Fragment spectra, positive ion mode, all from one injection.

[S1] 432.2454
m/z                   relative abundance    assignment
86.0964               20                    C5H12N+
132.1006              35                    C6H14NO2+
140.0692              98                    C7H10NO2+
145.0963              34                    C6H13N2O2+
167.0831              21
173.0922              30
184.1069              100                   C8H14N3O2+
185.0900              68                    C6H11N5O2+•
194.0912              30                    C9H12N3O2+
195.0750              25                    C9H11N2O3+
202.1168              24                    C8H16N3O3+
203.1357              25
212.1015              53                    C9H14N3O3+
213.0861              22                    C9H13N2O4+
230.1125              27                    C9H16N3O4+
238.1180              18                    C11H16N3O3+
283.1414              22
414.2328              23                    C18H32N5O6+ (loss of H2O)
Call: Ion C18H34N5O7+, likely [M+H]+ of C18H33N5O7; structure open. Retention time: 1.4 min.
Ranked candidates for C18H33N5O7 [M+H]+: CC(C)CC(NC(=O)C(C)NC(=O)C(NC(=O)C(N)CCC(N)=O)C(C)O)C(=O)O (in silico) (9%) | CCC(C)C(NC(=O)C(C)NC(=O)C(NC(=O)C(N)CCC(N)=O)C(C)O)C(=O)O (in silico) (5%) | something else (86%)

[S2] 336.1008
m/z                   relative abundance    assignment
110.0716              11                    C5H8N3+
116.0148              6
143.0275              41                    C5H7N2OS+
146.0606              15
148.0744              42                    C9H10NO+
160.0761              6
172.0735              6
173.0267              11                    C7H9O3S+
174.0769              66                    C10H10N2O+•
175.0832              15
185.0715              7
189.0291              54                    C9H5N2O3+
190.0305              100                   C10H8NOS+
191.0353              16
192.0458              13                    C10H10NOS+
199.0819              7
216.0482              16
233.0898              7                     C12H13N2O3+
Call: Ion C15H18N3O4S+, likely [M+H]+ of C15H17N3O4S; structure open. Retention time: 2.1 min.
Ranked candidates for C15H17N3O4S [M+H]+: O=C(O)CNC(=O)C1CSC(Cc2c[nH]c3ccc(O)cc23)N1 (in silico) (23%) | something else (77%)

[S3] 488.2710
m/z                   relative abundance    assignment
72.0814               16                    C4H10N+
86.0969               6                     C5H12N+
132.1009              29                    C6H14NO2+
141.0648              11                    C6H9N2O2+
143.1167              55                    C7H15N2O+
159.0756              73                    C6H11N2O3+
160.0792              6
171.1120              57                    C8H15N2O2+
172.1149              6
187.0703              72                    C7H11N2O4+
203.1382              33                    C9H19N2O3+
230.1106              6
258.1072              21                    C10H16N3O5+
286.1391              100                   C12H20N3O5+
287.1425              14
318.1644              9                     C13H24N3O6+
325.1851              6
357.1760              16                    C15H25N4O6+
Call: Ion C21H38N5O8+, likely [M+H]+ of C21H37N5O8; structure open. Retention time: 2.7 min.
Ranked candidates for C21H37N5O8 [M+H]+: CC(C)CC(NC(=O)C(C)NC(=O)C(CC(=O)O)NC(=O)C(C)NC(=O)C(N)C(C)C)C(=O)O (in silico) (10%) | something else (90%)

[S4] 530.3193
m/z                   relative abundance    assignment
72.0814               24
86.0969               35                    C5H12N+
110.0712              21                    C5H8N3+
120.0800              15
132.1020              34                    C6H14NO2+
136.0759              25                    C8H10NO+
159.0768              56
183.1500              15
185.1639              100                   C10H21N2O+
187.0706              41                    C7H11N2O4+
201.1232              25                    C9H17N2O3+
203.1379              25                    C9H19N2O3+
213.1595              48                    C11H21N2O2+
229.1184              35
229.1530              15                    C11H21N2O3+
300.1558              21                    C15H24O6+•
328.1858              77                    C15H26N3O5+
399.2256              18                    C23H31N2O4+
Call: Ion C24H44N5O8+, likely [M+H]+ of C24H43N5O8; structure open. Retention time: 3.3 min.

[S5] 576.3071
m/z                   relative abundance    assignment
86.0963               17                    C5H12N+
120.0793              12
129.1016              8                     C6H13N2O+
136.0754              16                    C8H10NO+
150.0569              19                    C5H12NO2S+
171.1484              67                    C9H19N2O+
199.1438              43                    C10H19N2O2+
201.1227              79                    C9H17N2O3+
202.1249              10
215.1033              11                    C12H13N3O+•
229.1174              31                    C10H17N2O4+
229.1532              22                    C11H21N2O3+
263.1416              18
314.1709              100
315.1755              20
378.1693              9
399.2611              8
573.3090              11
Call: Ion C25H46N5O8S+, likely [M+H]+ of C25H45N5O8S; structure open. Retention time: 3.4 min.
Ranked candidates for C25H45N5O8S [M+H]+: CSCCC(NC(=O)C(CC(C)C)NC(=O)C(CC(=O)O)NC(=O)C(NC(=O)C(N)C(C)C)C(C)C)C(=O)O (in silico) (9%) | CCC(C)C(NC(=O)C(CC(=O)O)NC(=O)C(NC(=O)C(N)C(C)C)C(C)C)C(=O)NC(CCSC)C(=O)O (in silico) (5%) | something else (86%)

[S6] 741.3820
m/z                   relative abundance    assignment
120.0800              100
166.0851              21                    C9H12NO2+
187.1080              22
207.1127              33                    C11H15N2O2+
215.1358              20
235.1059              36                    C12H15N2O3+
243.1322              21                    C11H19N2O4+
249.1242              25                    C16H15N3+•
277.1165              64                    C14H17N2O4+
279.1701              31                    C15H23N2O3+
316.1645              89                    C17H22N3O3+
334.1743              25                    C17H24N3O4+
364.1494              64                    C17H22N3O6+
435.2239              25
463.2185              74
464.2192              21
477.2333              24
576.3040              23                    C33H42N3O6+
Call: Ion C37H53N6O10+, likely [M+H]+ of C37H52N6O10; structure open. Likely class: Carboxylic acids and derivatives. Retention time: 4.2 min.
Ranked candidates for C37H52N6O10 [M+H]+: CCC(C)C(NC(=O)C(CCC(=O)O)NC(=O)C(Cc1ccccc1)NC(=O)C(CO)NC(=O)C(N)C(C)C)C(=O)NC(Cc1ccccc1)C(=O)O (in silico) (9%) | CC(C)CC(NC(=O)C(CCC(=O)O)NC(=O)C(Cc1ccccc1)NC(=O)C(CO)NC(=O)C(N)C(C)C)C(=O)NC(Cc1ccccc1)C(=O)O (in silico) (3%) | something else (88%)

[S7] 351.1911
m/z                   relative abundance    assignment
84.0795               6                     C5H10N+
126.0546              6                     C6H8NO2+
128.0702              100                   C6H10NO2+
130.0853              7                     C6H12NO2+
135.0796              6                     C9H11O+
164.0751              6
180.1013              13                    C10H14NO2+
181.1073              11
182.1156              11                    C10H16NO2+
220.1343              7
246.1472              68                    C15H20NO2+
247.1476              17
248.1644              10                    C15H22NO2+
263.1741              15                    C15H23N2O2+ (loss of C3H4O3)
293.1840              6                     C16H25N2O3+ (loss of C2H2O2)
309.1778              20                    C16H25N2O4+ (loss of C2H2O)
333.1786              6                     C18H25N2O4+ (loss of H2O)
351.1930              28                    C18H27N2O5+ (precursor)
Call: Ion formula probably C18H27N2O5+. Retention time: 4.4 min.

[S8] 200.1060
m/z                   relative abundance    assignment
80.0497               3
106.0646              19                    C7H8N+ (loss of C6H6O)
107.0718              21                    C7H9N+•
108.0440              18                    C6H6NO+ (loss of C7H8)
109.0512              100                   C6H7NO+•
110.0546              6
165.0707              3
167.0730              4
176.9826              3
183.0810              3
184.0724              2
185.0805              8
200.1049              29                    C13H14NO+ (precursor)
Call: Ion C13H14NO+, likely [M+H]+ of C13H13NO; structure open. Retention time: 5.1 min.

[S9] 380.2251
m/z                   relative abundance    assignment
75.0282               3
111.1155              4
121.1008              2
123.0797              5                     C8H11O+
123.1167              2
139.1094              5
151.0742              100                   C9H11O2+
152.0775              12
163.0748              2
177.0889              5
191.1061              27                    C12H15O2+
192.1089              3
194.1537              2
203.1057              2
205.1210              4                     C13H17O2+
230.1556              11                    C12H24NOS+
271.1671              4
Call: Ion C21H34NO3S+, likely [M+H]+ of C21H33NO3S; structure open. Retention time: 5.6 min.
Ranked candidates for C21H33NO3S [M+H]+: CSCCNC(=O)C(C)CCCC1(C)CCc2cc(O)c(C)c(C)c2O1 (in silico) (20%) | something else (80%)

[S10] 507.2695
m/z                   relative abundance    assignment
95.0843               5                     C7H11+
176.9911              40                    C3H7NaO5P+
195.0022              97                    C3H9NaO6P+
196.0086              6
239.2313              4
269.0381              12
313.2728              82                    C19H37O3+
314.2781              26
415.2228              16                    C21H36O6P+ (loss of CH9NaO3)
416.2264              5
433.2281              10                    C19H39NaO7P+ (loss of C3H6O2)
467.2960              9
489.2591              9
507.2691              100                   C22H45NaO9P+ (precursor)
Call: Lipid LPG 16:0 (C22H45O9P, [M+Na]+); chains and positions are not fixed. Retention time: 6.6 min.

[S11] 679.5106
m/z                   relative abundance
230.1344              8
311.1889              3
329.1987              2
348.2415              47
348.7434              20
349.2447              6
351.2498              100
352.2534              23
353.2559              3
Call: Lipid MG 16:1 (C19H36O4, [2M+Na]+); chains and positions are not fixed. This ion alone may not settle the call. Retention time: 7.4 min.

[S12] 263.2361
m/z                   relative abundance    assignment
67.0554               13
79.0548               20
81.0703               56                    C6H9+
91.0539               22                    C7H7+
93.0695               26                    C7H9+
95.0854               100                   C7H11+
105.0697              33                    C8H9+
107.0851              17                    C8H11+
109.1003              50                    C8H13+
119.0853              25                    C9H11+
121.1017              16
123.1160              20                    C9H15+
133.1002              32                    C10H13+
137.1309              11                    C10H17+
147.1150              21                    C11H15+
161.1316              16                    C12H17+
245.2240              23                    C18H29+ (loss of H2O)
263.2365              23                    C18H31O+ (precursor)
Call: Composition C18H31O+; not identified further. Likely class: Fatty Acyls. Retention time: 7.6 min.

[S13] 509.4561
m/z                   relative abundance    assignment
97.1007               11
107.0852              9
109.1003              12
121.1004              27                    C9H13+
123.1148              10
125.0947              8                     C8H13O+
135.1165              31                    C10H15+
137.1312              7                     C10H17+
139.1116              14                    C9H15O+
149.1320              21                    C11H17+
153.1250              13
163.1472              14                    C12H19+
167.1429              13                    C11H19O+
219.2096              58                    C16H27+
237.2206              100                   C16H29O+
238.2229              20
255.2292              14                    C16H31O2+
473.4344              10
Call: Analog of *OC(CC=CCCCCCCCC(=O)O)CCCCCC with * = one 16:1 acyl chain; mass difference -26.0157, -C2H2. Ion C32H61O4+, neutral C32H60O4. The scaffold is a hypothesis. Retention time: 7.9 min.

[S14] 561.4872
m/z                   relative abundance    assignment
83.0861               25
95.0856               35
97.1013               41
109.1014              41
111.1167              31
123.1162              26
133.1004              36
135.1152              25
147.1152              44                    C11H15+
149.1320              29                    C11H17+
151.1099              25
161.1315              30                    C12H17+
163.1474              30                    C12H19+
165.1260              24                    C11H17O+
175.1477              28                    C13H19+
245.2243              74                    C18H29+
263.2361              100                   C18H31O+
561.4893              74                    C36H65O4+ (precursor)
Call: [M+H]+ of C36H64O4. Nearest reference: *OC(CC=CCCCCCCCC(=O)O)CCCCCC with * = one 18:2 acyl chain; the fit is partial. Retention time: 8.1 min.

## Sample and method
Organism: Mus musculus
Acquired on: impact
Preparation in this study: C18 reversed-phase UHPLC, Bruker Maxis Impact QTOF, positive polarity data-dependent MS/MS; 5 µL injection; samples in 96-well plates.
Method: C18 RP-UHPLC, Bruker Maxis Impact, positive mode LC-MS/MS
